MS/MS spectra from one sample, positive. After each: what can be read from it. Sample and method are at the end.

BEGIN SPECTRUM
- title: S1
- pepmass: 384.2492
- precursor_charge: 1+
57.071(3.6)
67.055(3.4)
69.070(3.1)
74.097(45.4) <C4H12N+>
95.050(8.8) <C6H7O+>
96.081(9.3) <C6H10N+>
97.065(2.3)
114.092(100.0) <C6H12NO+>
132.102(2.2)
142.087(2.1)
159.114(3.5)
207.149(2.0)
208.133(16.0) <C12H18NO2+>
209.165(2.2)
227.176(3.8)
228.159(3.4)
245.186(3.4)
255.171(5.3) <C13H23N2O3+>
272.196(3.7)
303.123(2.3)
331.116(2.0)
338.243(2.4)
339.227(2.3)
349.128(3.1)
366.238(3.1)
END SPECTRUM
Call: Composition C19H34N3O5+; not identified further. Estimated probability 1.00. RT = 232 s

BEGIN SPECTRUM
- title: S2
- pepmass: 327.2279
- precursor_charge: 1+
69.070(6.7) <C5H9+>
79.055(4.9) <C6H7+>
84.081(3.1)
96.081(11.4) <C6H10N+>
97.065(4.3) <C6H9O+>
100.076(18.4) <C5H10NO+>
101.060(3.8)
112.076(34.5) <C6H10NO+>
114.092(100.0) <C6H12NO+>
115.075(2.9)
126.091(9.9) <C7H12NO+>
130.086(4.1) <C6H12NO2+>
132.102(11.7) <C6H14NO2+>
168.139(5.2) <C10H18NO+>
178.123(39.7) <C11H16NO+>
182.154(16.4) <C11H20NO+>
192.138(38.9) <C12H18NO+>
195.149(15.8) <C11H19N2O+>
196.133(65.0) <C11H18NO2+>
209.165(12.1) <C12H21N2O+>
210.149(65.8) <C12H20NO2+>
225.160(3.8)
226.144(5.5) <C12H20NO3+>
228.160(4.2) <C12H22NO3+>
243.171(7.6) <C12H23N2O3+>
281.152(2.8)
309.218(4.1) <C17H29N2O3+>
327.230(23.4) <C17H31N2O4+ precursor>
END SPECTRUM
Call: Composition C17H31N2O4+; not identified further. Estimated probability 0.97. RT = 275 s

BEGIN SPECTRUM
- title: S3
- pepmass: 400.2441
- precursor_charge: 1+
69.071(6.0) <C5H9+>
74.097(3.1)
96.081(12.6) <C6H10N+>
114.092(100.0) <C6H12NO+>
142.086(3.0)
159.113(4.7) <C7H15N2O2+>
209.165(9.9) <C12H21N2O+>
227.175(6.4) <C12H23N2O2+>
228.159(15.5) <C12H22NO3+>
255.170(58.4) <C13H23N2O3+>
272.197(3.1)
382.231(2.0)
END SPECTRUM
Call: Composition C19H34N3O6+; not identified further. Another ion of the same compound would help confirm this. Estimated probability 0.93. RT = 229 s

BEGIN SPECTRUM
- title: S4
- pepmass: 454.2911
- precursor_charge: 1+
69.071(6.7) <C5H9+>
74.097(19.7) <C4H12N+>
79.055(2.7)
96.081(6.5) <C6H10N+>
97.065(2.6)
113.108(3.3)
114.056(2.2)
114.092(100.0) <C6H12NO+>
115.076(3.3)
126.055(2.4)
132.102(8.9) <C6H14NO2+>
152.107(2.9)
164.107(5.6) <C10H14NO+>
182.118(65.3) <C10H16NO2+>
192.102(4.5) <C11H14NO2+>
194.118(2.9)
209.129(8.6) <C11H17N2O2+>
210.112(89.6) <C11H16NO3+>
219.901(3.9)
227.175(14.5) <C12H23N2O2+>
228.159(35.1) <C12H22NO3+>
245.186(11.4)
322.213(5.6) <C17H28N3O3+>
323.196(2.4)
436.281(2.6)
454.292(8.1) <C23H40N3O6+ precursor>
END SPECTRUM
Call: Ion C23H40N3O6+, likely [M+H]+ of C23H39N3O6; structure open. Estimated probability 0.71. RT = 251 s.
Candidates for C23H39N3O6 [M+H]+, with the chance of each: 0.11 CC1CC(=O)N(CCCCCC(=O)NCCCCCC(=O)NCCCCCC(=O)O)C1=O (in silico); 0.89 something else

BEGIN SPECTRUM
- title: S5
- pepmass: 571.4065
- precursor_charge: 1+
69.070(3.6)
74.097(5.0) <C4H12N+>
96.081(15.8) <C6H10N+>
113.107(2.7)
114.092(100.0) <C6H12NO+>
115.075(2.6)
132.102(6.6) <C6H14NO2+>
195.150(3.3)
209.165(11.1) <C12H21N2O+>
214.143(2.8)
218.982(4.2)
226.191(3.9)
227.175(12.3) <C12H23N2O2+>
228.159(46.0) <C12H22NO3+>
245.185(11.0)
309.216(2.2)
322.248(4.5)
327.227(7.6)
340.260(8.1) <C18H34N3O3+>
341.243(18.5)
358.271(12.0) <C18H36N3O4+>
440.310(5.9)
453.342(5.2)
454.326(5.2)
471.354(22.7)
535.390(3.0)
553.396(54.3) <C29H53N4O6+>
571.406(4.7) <C29H55N4O7+ precursor>
END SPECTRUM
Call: Ion C29H55N4O7+, likely [M+H]+ of C29H54N4O7; structure open. Estimated probability 0.95. RT = 261 s.
Candidates for C29H54N4O7 [M+H]+, with the chance of each: 0.43 CC(C)(C)OC(=O)NCCCCCC(=O)NCCCCCC(=O)NCCCCCC(=O)NCCCCCC(=O)O; 0.57 something else

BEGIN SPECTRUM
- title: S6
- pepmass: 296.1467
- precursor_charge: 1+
69.071(4.8) <C5H9+>
74.097(11.5) <C4H12N+>
83.050(3.1) <C5H7O+>
88.040(3.3) <C3H6NO2+>
96.081(2.6) <C6H10N+>
107.086(2.9) <C8H11+>
114.091(4.9) <C6H12NO+>
121.064(3.2) <C8H9O+>
124.076(4.3) <C7H10NO+>
161.096(3.0) <C11H13O+>
164.106(3.0)
168.100(6.0) <C7H15NNaO2+>
184.169(2.9)
204.108(3.5)
204.138(2.7)
236.089(6.0) <C10H15NNaO4+>
250.109(3.4)
250.144(5.0)
264.122(3.0) <C12H19NNaO4+>
278.106(3.6)
278.138(9.8)
296.147(100.0) <C13H23NNaO5+ precursor>
END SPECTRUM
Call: Composition C13H23NNaO5+; not identified further. Another ion of the same compound would help confirm this. Estimated probability 0.94. RT = 254 s

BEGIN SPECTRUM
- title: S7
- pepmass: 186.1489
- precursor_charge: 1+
55.935(5.5)
57.071(20.4) <C4H9+>
67.055(36.3) <C5H7+>
69.070(3.4)
74.097(100.0) <C4H12N+>
84.081(43.1) <C5H10N+>
85.065(66.9) <C5H9O+>
90.055(3.5)
95.049(3.5)
102.092(19.2) <C5H12NO+>
113.060(8.4) <C6H9O2+>
118.943(3.2)
123.945(2.4)
128.951(3.5)
158.144(4.0)
163.940(3.1)
181.951(3.8)
186.149(13.0) <C10H20NO2+ precursor>
END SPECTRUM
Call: Composition C10H20NO2+; not identified further. Estimated probability 1.00. RT = 226 s

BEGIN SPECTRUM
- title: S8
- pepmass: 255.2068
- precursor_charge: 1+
57.071(5.2) <C4H9+>
58.066(10.3) <C3H8N+>
84.045(3.0)
85.065(3.8)
114.092(100.0) <C6H12NO+>
153.138(3.2)
154.123(49.4) <C9H16NO+>
171.149(26.4) <C9H19N2O+>
218.988(2.2)
255.207(6.5) <C14H27N2O2+ precursor>
END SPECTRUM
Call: Composition C14H27N2O2+; not identified further. Estimated probability 1.00. RT = 291 s

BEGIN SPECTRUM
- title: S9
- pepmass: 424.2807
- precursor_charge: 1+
57.071(4.9) <C4H9+>
69.071(4.4) <C5H9+>
70.066(7.2) <C4H8N+>
74.097(61.2) <C4H12N+>
79.055(4.1) <C6H7+>
84.045(14.7) <C4H6NO+>
96.045(17.9) <C5H6NO+>
96.082(7.4) <C6H10N+>
97.065(2.9)
113.108(2.3)
114.092(94.9) <C6H12NO+>
115.076(3.1)
132.102(6.7) <C6H14NO2+>
134.097(3.0)
152.107(64.4) <C9H14NO+>
162.091(21.2) <C10H12NO+>
166.123(3.7)
179.118(13.7) <C10H15N2O+>
180.102(100.0) <C10H14NO2+>
227.175(9.6) <C12H23N2O2+>
228.160(71.4) <C12H22NO3+>
228.186(2.7)
245.186(10.7) <C12H25N2O3+>
292.203(7.0) <C16H26N3O2+>
293.186(3.4)
355.221(2.5)
406.270(3.8)
424.281(11.7) <C22H38N3O5+ precursor>
END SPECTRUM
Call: Composition C22H38N3O5+; not identified further. Estimated probability 0.96. RT = 275 s

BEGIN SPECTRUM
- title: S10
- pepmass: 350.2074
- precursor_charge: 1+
69.071(8.7) <C5H9+>
74.097(10.7) <C4H12N+>
79.054(2.5)
96.081(100.0) <C6H10N+>
97.065(2.5)
105.045(8.5) <C6H5N2+>
114.092(46.5) <C6H12NO+>
115.076(4.0) <C6H11O2+>
115.095(2.6)
124.039(2.2)
132.102(7.7) <C6H14NO2+>
200.118(2.1)
218.129(8.5) <C12H16N3O+>
218.178(4.0)
219.113(17.7) <C12H15N2O2+>
228.159(10.4) <C12H22NO3+>
286.149(2.6)
332.150(2.5)
332.193(2.9)
350.204(5.6)
END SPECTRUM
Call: Ion C18H28N3O4+, likely [M+H]+ of C18H27N3O4; structure open. Estimated probability 1.00. RT = 292 s.
Candidates for C18H27N3O4 [M+H]+, with the chance of each: 0.21 O=C(O)CCCCCNC(=O)CCCCCNC(=O)c1ccccn1 (in silico); 0.79 something else

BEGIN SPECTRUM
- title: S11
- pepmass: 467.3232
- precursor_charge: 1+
69.071(4.5) <C5H9+>
74.097(9.8) <C4H12N+>
96.081(16.7) <C6H10N+>
111.044(3.7)
113.108(3.5)
114.092(100.0) <C6H12NO+>
128.071(3.6)
131.118(7.4) <C6H15N2O+>
185.096(2.6)
206.117(4.6) <C12H16NO2+>
209.165(7.9) <C12H21N2O+>
210.150(2.3)
217.761(9.2)
222.160(2.3)
223.144(3.9)
224.129(9.0) <C12H18NO3+>
226.191(3.0)
227.150(2.5)
227.175(20.7) <C12H23N2O2+>
228.159(12.2)
244.202(5.0) <C12H26N3O2+>
303.328(2.3)
336.227(3.2)
340.261(16.8) <C18H34N3O3+>
341.243(3.8)
357.132(2.2)
449.312(6.5)
467.325(12.8) <C24H43N4O5+ precursor>
END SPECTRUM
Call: Composition C24H43N4O5+; not identified further. Estimated probability 0.96. RT = 236 s

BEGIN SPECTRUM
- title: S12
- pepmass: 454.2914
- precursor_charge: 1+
69.071(3.1)
74.097(6.7) <C4H12N+>
96.081(9.0) <C6H10N+>
113.108(3.4)
114.056(5.0) <C5H8NO2+>
114.092(100.0) <C6H12NO+>
132.102(6.2) <C6H14NO2+>
182.118(2.1)
210.113(3.7)
227.175(8.4) <C12H23N2O2+>
228.159(19.5) <C12H22NO3+>
245.186(10.1) <C12H25N2O3+>
322.213(2.3)
454.285(2.7)
END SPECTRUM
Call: Tentative composition C23H40N3O6+. Estimated probability 0.78. RT = 295 s

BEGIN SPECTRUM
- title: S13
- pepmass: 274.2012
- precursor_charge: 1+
69.071(3.2)
74.097(14.1) <C4H12N+>
114.092(100.0) <C6H12NO+>
132.102(2.1)
214.159(2.2)
256.205(2.2)
END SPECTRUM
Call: Composition C14H28NO4+; not identified further. Estimated probability 1.00. RT = 215 s

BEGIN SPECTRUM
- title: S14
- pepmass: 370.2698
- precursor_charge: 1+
67.055(27.7) <C5H7+>
69.070(5.7) <C5H9+>
74.097(2.1)
95.050(41.2) <C6H7O+>
96.081(54.2) <C6H10N+>
97.065(2.3)
113.108(3.2)
114.092(98.1) <C6H12NO+>
127.075(9.9) <C7H11O2+>
131.118(17.7) <C6H15N2O+>
149.060(6.1) <C9H9O2+>
180.138(3.4)
190.123(5.7) <C12H16NO+>
191.107(6.4) <C12H15O2+>
207.149(14.4) <C12H19N2O+>
208.133(100.0) <C12H18NO2+>
227.175(10.2) <C12H23N2O2+>
244.202(3.0)
320.233(4.1)
321.217(6.2)
338.243(28.4)
END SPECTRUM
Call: Ion C19H36N3O4+, likely [M+H]+ of C19H35N3O4; structure open. Estimated probability 0.93. RT = 240 s

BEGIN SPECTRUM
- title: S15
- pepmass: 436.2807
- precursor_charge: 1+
57.071(2.1)
69.070(23.0) <C5H9+>
74.097(20.3) <C4H12N+>
96.045(14.5) <C5H6NO+>
96.081(4.0) <C6H10N+>
97.065(2.5)
114.092(34.2) <C6H12NO+>
132.102(4.0)
164.108(10.6) <C10H14NO+>
191.118(18.7) <C11H15N2O+>
192.102(100.0) <C11H14NO2+>
209.164(2.4)
222.039(2.9)
227.176(2.9)
228.160(31.1) <C12H22NO3+>
245.185(3.7)
304.200(5.5)
305.186(2.9)
341.243(3.6)
418.270(4.5) <C23H36N3O4+>
436.282(14.1) <C23H38N3O5+ precursor>
END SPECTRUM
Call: Ion C23H38N3O5+, likely [M+H]+ of C23H37N3O5; structure open. Likely class: Fatty Acyls. Estimated probability 0.88. RT = 271 s

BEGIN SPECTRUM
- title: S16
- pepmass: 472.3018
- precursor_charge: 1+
69.071(3.4)
74.097(4.9) <C4H12N+>
96.081(8.5) <C6H10N+>
113.108(2.5)
114.092(100.0) <C6H12NO+>
115.076(2.5)
132.102(7.0) <C6H14NO2+>
209.165(3.5)
210.113(2.6)
227.175(8.5) <C12H23N2O2+>
228.159(49.0) <C12H22NO3+>
245.186(10.8) <C12H25N2O3+>
322.212(2.2)
341.244(31.5) <C18H33N2O4+>
358.270(3.3)
454.291(6.5) <C23H40N3O6+>
END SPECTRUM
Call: Ion C23H42N3O7+, likely [M+H]+ of C23H41N3O7; structure open. Estimated probability 0.92. RT = 243 s

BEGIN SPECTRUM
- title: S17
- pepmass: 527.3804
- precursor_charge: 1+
69.071(2.4)
74.097(2.2)
96.081(6.1) <C6H10N+>
113.107(2.7)
114.092(100.0) <C6H12NO+>
115.076(2.2)
132.102(4.3) <C6H14NO2+>
209.165(7.8) <C12H21N2O+>
227.175(7.4)
228.159(34.3) <C12H22NO3+>
245.186(7.2) <C12H25N2O3+>
283.202(2.0)
322.247(2.7)
340.259(5.8)
341.243(17.5)
358.270(6.7) <C18H36N3O4+>
396.285(3.2)
453.342(2.9)
454.328(8.0) <C24H44N3O5+>
509.369(3.0)
527.379(8.1) <C27H51N4O6+ precursor>
END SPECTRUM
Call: Ion C27H51N4O6+, likely [M+H]+ of C27H50N4O6; structure open. Estimated probability 0.98. RT = 278 s.
Candidates for C27H50N4O6 [M+H]+, with the chance of each: 0.22 CCC(=O)NCCCCCC(=O)NCCCCCC(=O)NCCCCCC(=O)NCCCCCC(=O)O (in silico); 0.78 something else

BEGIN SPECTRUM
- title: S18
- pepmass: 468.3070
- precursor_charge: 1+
69.070(2.8)
74.097(16.9) <C4H12N+>
83.050(5.1) <C5H7O+>
96.081(11.4) <C6H10N+>
111.044(3.2)
113.107(2.5)
114.092(100.0) <C6H12NO+>
115.076(2.2)
132.102(4.8) <C6H14NO2+>
178.122(2.5)
206.118(10.7) <C12H16NO2+>
209.164(2.9)
223.144(3.2)
224.128(19.4) <C12H18NO3+>
227.175(7.7) <C12H23N2O2+>
228.159(33.3) <C12H22NO3+>
245.186(8.1) <C12H25N2O3+>
336.227(2.2)
337.212(3.9)
340.258(2.6)
341.243(8.9) <C18H33N2O4+>
450.296(9.0)
468.307(15.0) <C24H42N3O6+ precursor>
END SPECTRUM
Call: Composition C24H42N3O6+; not identified further. May be an in-source fragment. Estimated probability 0.97. RT = 277 s

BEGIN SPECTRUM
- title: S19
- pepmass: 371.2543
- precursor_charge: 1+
67.055(4.5) <C5H7+>
69.070(6.2) <C5H9+>
74.097(5.8) <C4H12N+>
95.050(6.5) <C6H7O+>
96.081(8.7) <C6H10N+>
97.065(2.1)
114.092(100.0) <C6H12NO+>
129.091(6.4) <C7H13O2+>
146.118(12.5) <C7H16NO2+>
208.133(14.9) <C12H18NO2+>
241.191(3.5)
242.175(10.9) <C13H24NO3+>
259.201(4.7)
353.244(7.9) <C19H33N2O4+>
END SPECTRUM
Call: Ion C19H35N2O5+, likely [M+H]+ of C19H34N2O5; structure open. Likely class: Fatty Acyls. Estimated probability 0.90. RT = 292 s

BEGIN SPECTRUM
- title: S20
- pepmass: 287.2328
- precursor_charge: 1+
57.071(16.6) <C4H9+>
74.097(20.1) <C4H12N+>
83.050(12.2) <C5H7O+>
96.081(11.5) <C6H10N+>
105.070(14.5) <C8H9+>
114.092(100.0) <C6H12NO+>
115.095(14.5)
143.085(14.3) <C11H11+>
157.101(21.9) <C12H13+>
169.101(14.3)
170.154(90.6) <C10H20NO+>
171.080(11.2)
171.116(16.2)
173.096(11.4)
185.096(20.0)
185.133(12.7)
187.181(43.1) <C10H23N2O+>
195.117(21.1)
197.132(16.5)
199.075(11.4)
199.111(16.7)
213.091(12.4)
213.127(21.8)
217.829(33.1)
227.106(18.9)
241.086(14.1)
241.122(36.5)
269.223(27.5) <C15H29N2O2+>
END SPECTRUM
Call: Composition C15H31N2O3+; not identified further. Estimated probability 0.99. RT = 243 s

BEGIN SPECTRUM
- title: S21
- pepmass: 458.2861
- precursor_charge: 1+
69.071(3.8)
74.097(12.3) <C4H12N+>
86.061(13.3) <C4H8NO+>
96.081(8.0) <C6H10N+>
100.076(10.2) <C5H10NO+>
104.071(4.1) <C4H10NO2+>
114.092(100.0) <C6H12NO+>
115.095(3.8)
118.087(2.8)
182.118(2.2)
199.144(2.3)
200.128(23.9) <C10H18NO3+>
209.165(3.7)
214.144(17.2) <C11H20NO3+>
217.154(5.0) <C10H21N2O3+>
221.196(2.2)
227.176(2.7)
228.159(16.9) <C12H22NO3+>
231.171(4.2) <C11H23N2O3+>
295.202(14.9) <C16H27N2O3+>
312.229(2.2)
313.212(19.3) <C16H29N2O4+>
327.228(10.6) <C17H31N2O4+>
330.239(2.4)
422.264(3.7)
440.273(4.8)
458.286(2.3) <C22H40N3O7+ precursor>
END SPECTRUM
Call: Ion C22H40N3O7+, likely [M+H]+ of C22H39N3O7; structure open. Estimated probability 0.87. RT = 217 s

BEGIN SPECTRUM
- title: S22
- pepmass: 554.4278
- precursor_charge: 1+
69.071(2.2)
96.081(6.2) <C6H10N+>
113.108(4.4) <C6H13N2+>
114.092(100.0) <C6H12NO+>
131.118(4.5) <C6H15N2O+>
197.165(2.8)
209.165(8.9) <C12H21N2O+>
226.191(5.8) <C12H24N3O+>
227.175(23.2) <C12H23N2O2+>
228.159(16.8) <C12H22NO3+>
244.202(7.4) <C12H26N3O2+>
322.249(4.3) <C18H32N3O2+>
339.276(5.0) <C18H35N4O2+>
340.259(10.5)
341.243(11.3)
357.286(7.3)
452.359(3.9)
453.343(6.9)
454.327(4.4)
470.370(3.9)
536.417(2.3)
554.427(9.3) <C29H56N5O5+ precursor>
END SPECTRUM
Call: Ion C29H56N5O5+, likely [M+H]+ of C29H55N5O5; structure open. Estimated probability 0.98. RT = 300 s

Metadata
Source given for the study: environmental samples
Acquired on: Q Exactive
Preparation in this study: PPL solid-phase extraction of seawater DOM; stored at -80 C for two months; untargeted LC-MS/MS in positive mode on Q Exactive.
Method: LC-MS/MS positive mode, Q Exactive
Setting: shipboard incubation experiment
Material: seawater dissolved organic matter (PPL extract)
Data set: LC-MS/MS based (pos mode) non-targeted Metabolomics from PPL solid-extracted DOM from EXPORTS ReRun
